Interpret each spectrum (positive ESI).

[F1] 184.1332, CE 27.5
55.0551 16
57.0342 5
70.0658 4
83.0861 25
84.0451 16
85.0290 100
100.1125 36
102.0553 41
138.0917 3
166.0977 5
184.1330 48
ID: Ion C10H18NO2+, likely [M+H]+ of C10H17NO2; structure open. (p = 0.94).
Peak assignments: 55.0551: C4H7+; 57.0342: C3H5O+; 70.0658: C4H8N+; 83.0861: C6H11+; 84.0451: C4H6NO+; 85.0290: C4H5O2+; 100.1125: C6H14N+; 102.0553: C4H8NO2+; 184.1330: C10H18NO2+ precursor
Structure candidates for C10H17NO2 [M+H]+, most likely first: N-cyclohexyl-3-oxobutanamide, CC(=O)CC(=O)NC1CCCCC1: 0.08; 4-(cyclohexylamino)but-2-enoic acid, O=C(O)C=CCNC1CCCCC1: 0.06; something else: 0.86

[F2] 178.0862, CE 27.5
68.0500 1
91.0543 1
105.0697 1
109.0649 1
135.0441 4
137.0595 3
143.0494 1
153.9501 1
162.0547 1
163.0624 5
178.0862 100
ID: Composition C10H12NO2+; not identified further. (p = 1.00).
Peak assignments: 68.0500: C4H6N+; 91.0543: C7H7+; 105.0697: C8H9+; 109.0649: C7H9O+; 135.0441: C8H7O2+; 137.0595: C8H9O2+; 143.0494: C10H7O+; 162.0547: C9H8NO2+; 163.0624: C9H9NO2+•; 178.0862: C10H12NO2+ precursor

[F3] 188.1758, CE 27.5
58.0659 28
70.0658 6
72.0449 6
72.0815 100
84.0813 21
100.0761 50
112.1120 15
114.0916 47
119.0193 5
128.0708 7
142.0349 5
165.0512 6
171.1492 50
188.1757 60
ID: N1-Acetylspermidine, C9H21N3O, [M+H]+, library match (level 2). SMILES C(N)CCCNCCCNC(C)=O Could also be N8-Acetylspermidine (CC(O)=NCCCCNCCCN). Belongs to Carboximidic acids and derivatives. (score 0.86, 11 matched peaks).
Peak assignments: 58.0659: C3H8N+; 70.0658: C4H8N+; 72.0449: C3H6NO+; 72.0815: C4H10N+; 84.0813: C5H10N+; 100.0761: C5H10NO+; 112.1120: C7H14N+; 114.0916: C6H12NO+; 171.1492: C9H19N2O+; 188.1757: C9H22N3O+ precursor

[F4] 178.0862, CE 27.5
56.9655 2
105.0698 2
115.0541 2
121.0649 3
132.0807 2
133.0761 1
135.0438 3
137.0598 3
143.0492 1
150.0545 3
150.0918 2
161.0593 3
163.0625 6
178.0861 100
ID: Composition C10H12NO2+; not identified further. (p = 0.99).
Peak assignments: 105.0698: C8H9+; 115.0541: C9H7+; 121.0649: C8H9O+; 132.0807: C9H10N+; 135.0438: C8H7O2+; 137.0598: C8H9O2+; 143.0492: C10H7O+; 150.0545: C8H8NO2+; 150.0918: C9H12NO+; 161.0593: C10H9O2+; 163.0625: C9H9NO2+•; 178.0861: C10H12NO2+ precursor

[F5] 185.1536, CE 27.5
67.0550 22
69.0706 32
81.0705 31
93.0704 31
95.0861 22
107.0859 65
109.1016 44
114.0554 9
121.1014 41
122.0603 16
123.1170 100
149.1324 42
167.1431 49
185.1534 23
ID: Composition C11H21O2+; not identified further. (p = 1.00).
Peak assignments: 67.0550: C5H7+; 69.0706: C5H9+; 81.0705: C6H9+; 93.0704: C7H9+; 95.0861: C7H11+; 107.0859: C8H11+; 109.1016: C8H13+; 121.1014: C9H13+; 123.1170: C9H15+; 149.1324: C11H17+; 167.1431: C11H19O+; 185.1534: C11H21O2+ precursor

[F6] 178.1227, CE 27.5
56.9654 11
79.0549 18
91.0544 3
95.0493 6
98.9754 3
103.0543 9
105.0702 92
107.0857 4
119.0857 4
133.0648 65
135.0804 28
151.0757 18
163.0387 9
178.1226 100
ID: Composition C11H16NO+; not identified further. (p = 0.99).
Peak assignments: 79.0549: C6H7+; 95.0493: C6H7O+; 103.0543: C8H7+; 105.0702: C8H9+; 107.0857: C8H11+; 119.0857: C9H11+; 133.0648: C9H9O+; 135.0804: C9H11O+; 178.1226: C11H16NO+ precursor

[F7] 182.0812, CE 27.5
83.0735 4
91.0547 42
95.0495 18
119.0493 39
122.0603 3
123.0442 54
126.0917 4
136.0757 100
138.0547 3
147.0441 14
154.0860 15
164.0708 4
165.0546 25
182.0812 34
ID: Tyrosine, C9H11NO3, [M+H]+, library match (level 2). SMILES NC(Cc1ccc(O)cc1)C(=O)O. Class: Organic acids and derivatives > Carboxylic acids and derivatives. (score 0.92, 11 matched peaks).
Peak assignments: 91.0547: C7H7+; 95.0495: C6H7O+; 119.0493: C8H7O+; 123.0442: C7H7O2+; 136.0757: C8H10NO+; 147.0441: C9H7O2+; 165.0546: C9H9O3+; 182.0812: C9H12NO3+ precursor

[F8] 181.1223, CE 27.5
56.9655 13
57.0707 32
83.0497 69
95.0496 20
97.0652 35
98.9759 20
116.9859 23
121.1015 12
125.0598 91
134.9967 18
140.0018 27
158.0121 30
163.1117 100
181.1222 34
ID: Ion C11H17O2+, likely [M+H]+ of C11H16O2; structure open. (p = 0.93).
Peak assignments: 57.0707: C4H9+; 83.0497: C5H7O+; 95.0496: C6H7O+; 97.0652: C6H9O+; 121.1015: C9H13+; 125.0598: C7H9O2+; 163.1117: C11H15O+; 181.1222: C11H17O2+ precursor

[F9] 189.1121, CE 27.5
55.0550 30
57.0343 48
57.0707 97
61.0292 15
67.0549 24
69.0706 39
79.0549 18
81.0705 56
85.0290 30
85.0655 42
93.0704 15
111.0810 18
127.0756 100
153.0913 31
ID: Composition C9H17O4+; not identified further. (p = 0.99).
Peak assignments: 55.0550: C4H7+; 57.0343: C3H5O+; 57.0707: C4H9+; 61.0292: C2H5O2+; 67.0549: C5H7+; 69.0706: C5H9+; 79.0549: C6H7+; 81.0705: C6H9+; 85.0290: C4H5O2+; 85.0655: C5H9O+; 93.0704: C7H9+; 111.0810: C7H11O+; 127.0756: C7H11O2+; 153.0913: C9H13O2+

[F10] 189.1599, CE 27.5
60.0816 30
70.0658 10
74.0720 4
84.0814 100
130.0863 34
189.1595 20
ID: Neutral formula C9H20N2O2 ([M+H]+); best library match Nepsilon,nepsilon,nepsilon-trimethyllysine, SMILES C[N+](C)(C)CCCCC(N)C(=O)[O-]. Class: Organic acids and derivatives / Carboxylic acids and derivatives.
Peak assignments: 60.0816: C3H10N+ protonated trimethylamine; 84.0814: C5H10N+; 130.0863: C6H12NO2+; 189.1595: C9H21N2O2+ precursor

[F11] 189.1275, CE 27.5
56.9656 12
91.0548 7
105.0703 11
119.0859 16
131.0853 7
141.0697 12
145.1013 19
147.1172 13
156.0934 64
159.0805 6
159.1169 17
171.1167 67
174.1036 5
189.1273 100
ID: Composition C13H17O+; not identified further. (p = 1.00).
Peak assignments: 91.0548: C7H7+; 105.0703: C8H9+; 119.0859: C9H11+; 131.0853: C10H11+; 141.0697: C11H9+; 145.1013: C11H13+; 147.1172: C11H15+; 156.0934: C12H12+•; 159.0805: C11H11O+; 159.1169: C12H15+; 171.1167: C13H15+; 189.1273: C13H17O+ precursor

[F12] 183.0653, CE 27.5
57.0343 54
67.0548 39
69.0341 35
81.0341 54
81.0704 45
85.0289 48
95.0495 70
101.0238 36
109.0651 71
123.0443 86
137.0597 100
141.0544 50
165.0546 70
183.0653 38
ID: Level 4: C9H11O4+.
Peak assignments: 57.0343: C3H5O+; 67.0548: C5H7+; 69.0341: C4H5O+; 81.0341: C5H5O+; 81.0704: C6H9+; 85.0289: C4H5O2+; 95.0495: C6H7O+; 101.0238: C4H5O3+; 109.0651: C7H9O+; 123.0443: C7H7O2+; 137.0597: C8H9O2+; 141.0544: C7H9O3+; 165.0546: C9H9O3+; 183.0653: C9H11O4+ precursor

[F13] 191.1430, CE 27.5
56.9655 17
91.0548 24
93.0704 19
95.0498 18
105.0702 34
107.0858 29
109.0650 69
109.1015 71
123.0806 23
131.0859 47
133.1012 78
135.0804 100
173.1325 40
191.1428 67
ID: Composition C13H19O+; not identified further. (p = 1.00).
Peak assignments: 91.0548: C7H7+; 93.0704: C7H9+; 95.0498: C6H7O+; 105.0702: C8H9+; 107.0858: C8H11+; 109.0650: C7H9O+; 109.1015: C8H13+; 123.0806: C8H11O+; 131.0859: C10H11+; 133.1012: C10H13+; 135.0804: C9H11O+; 173.1325: C13H17+; 191.1428: C13H19O+ precursor
Structure candidates for C13H18O [M+H]+, most likely first: 4-(2,6,6-trimethylcyclohex-2-en-1-ylidene)but-3-en-2-one, CC(=O)C=C=C1C(C)=CCCC1(C)C: 0.23; 4-(6,6-dimethyl-2-bicyclo[3.1.1]hept-2-enyl)but-3-en-2-one, CC(=O)C=CC1=CCC2CC1C2(C)C: 0.08; something else: 0.69

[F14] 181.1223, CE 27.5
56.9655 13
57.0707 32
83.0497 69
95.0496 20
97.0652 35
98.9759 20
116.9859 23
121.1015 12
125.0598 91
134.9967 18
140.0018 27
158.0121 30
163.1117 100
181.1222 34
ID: Ion C11H17O2+, likely [M+H]+ of C11H16O2; structure open. (p = 0.93).
Peak assignments: 57.0707: C4H9+; 83.0497: C5H7O+; 95.0496: C6H7O+; 97.0652: C6H9O+; 121.1015: C9H13+; 125.0598: C7H9O2+; 163.1117: C11H15O+; 181.1222: C11H17O2+ precursor

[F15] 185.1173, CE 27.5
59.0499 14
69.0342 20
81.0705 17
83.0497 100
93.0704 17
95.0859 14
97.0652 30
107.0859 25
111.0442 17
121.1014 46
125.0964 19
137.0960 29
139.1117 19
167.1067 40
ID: Composition C10H17O3+; not identified further. (p = 0.99).
Peak assignments: 59.0499: C3H7O+; 69.0342: C4H5O+; 81.0705: C6H9+; 83.0497: C5H7O+; 93.0704: C7H9+; 95.0859: C7H11+; 97.0652: C6H9O+; 107.0859: C8H11+; 111.0442: C6H7O2+; 121.1014: C9H13+; 125.0964: C8H13O+; 137.0960: C9H13O+; 139.1117: C9H15O+; 167.1067: C10H15O2+

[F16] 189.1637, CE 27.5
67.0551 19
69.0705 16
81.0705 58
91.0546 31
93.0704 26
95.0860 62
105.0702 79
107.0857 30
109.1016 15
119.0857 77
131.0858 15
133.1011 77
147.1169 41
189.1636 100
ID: Composition C14H21+; not identified further. (p = 1.00).
Peak assignments: 67.0551: C5H7+; 69.0705: C5H9+; 81.0705: C6H9+; 91.0546: C7H7+; 93.0704: C7H9+; 95.0860: C7H11+; 105.0702: C8H9+; 107.0857: C8H11+; 109.1016: C8H13+; 119.0857: C9H11+; 131.0858: C10H11+; 133.1011: C10H13+; 147.1169: C11H15+; 189.1636: C14H21+ precursor

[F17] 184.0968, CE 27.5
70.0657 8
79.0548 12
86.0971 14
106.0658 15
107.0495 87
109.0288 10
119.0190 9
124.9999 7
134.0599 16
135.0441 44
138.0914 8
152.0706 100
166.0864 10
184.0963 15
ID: Ion C9H14NO3+, likely [M+H]+ of C9H13NO3; structure open. (p = 0.93).
Peak assignments: 70.0657: C4H8N+; 79.0548: C6H7+; 86.0971: C5H12N+; 106.0658: C7H8N+; 107.0495: C7H7O+; 109.0288: C6H5O2+; 134.0599: C8H8NO+; 135.0441: C8H7O2+; 138.0914: C8H12NO+; 152.0706: C8H10NO2+; 166.0864: C9H12NO2+; 184.0963: C9H14NO3+ precursor
Structure candidates for C9H13NO3 [M+H]+, most likely first: 4-[(1R)-2-amino-1-methoxyethyl]benzene-1,2-diol, COC(CN)c1ccc(O)c(O)c1: 0.12; something else: 0.88

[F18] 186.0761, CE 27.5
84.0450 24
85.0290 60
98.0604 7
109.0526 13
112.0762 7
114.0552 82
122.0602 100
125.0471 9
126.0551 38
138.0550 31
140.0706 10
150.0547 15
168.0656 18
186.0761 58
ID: Composition C8H12NO4+; not identified further. (p = 1.00).
Peak assignments: 84.0450: C4H6NO+; 85.0290: C4H5O2+; 98.0604: C5H8NO+; 109.0526: C6H7NO+•; 112.0762: C6H10NO+; 114.0552: C5H8NO2+; 122.0602: C7H8NO+; 126.0551: C6H8NO2+; 138.0550: C7H8NO2+; 140.0706: C7H10NO2+; 150.0547: C8H8NO2+; 168.0656: C8H10NO3+; 186.0761: C8H12NO4+ precursor

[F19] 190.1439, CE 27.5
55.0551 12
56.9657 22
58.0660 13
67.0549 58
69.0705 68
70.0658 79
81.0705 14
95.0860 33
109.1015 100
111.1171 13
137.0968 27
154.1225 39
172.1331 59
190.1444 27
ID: Ion C9H20NO3+, likely [M+H]+ of C9H19NO3; structure open. (p = 0.96).
Peak assignments: 55.0551: C4H7+; 58.0660: C3H8N+; 67.0549: C5H7+; 69.0705: C5H9+; 70.0658: C4H8N+; 81.0705: C6H9+; 95.0860: C7H11+; 109.1015: C8H13+; 111.1171: C8H15+; 137.0968: C9H13O+; 154.1225: C9H16NO+; 172.1331: C9H18NO2+; 190.1444: C9H20NO3+ precursor

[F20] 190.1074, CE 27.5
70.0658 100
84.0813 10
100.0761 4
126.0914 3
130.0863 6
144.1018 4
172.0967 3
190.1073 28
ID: Composition C8H16NO4+; not identified further. (p = 0.99).
Peak assignments: 70.0658: C4H8N+; 84.0813: C5H10N+; 130.0863: C6H12NO2+; 144.1018: C7H14NO2+; 190.1073: C8H16NO4+ precursor

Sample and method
Study organism: Marchantia polymorpha
Instrument: Q Exactive
Dataset: Reference metabolome of Marchantia polymorpha, several tissues, redundant spectra removed
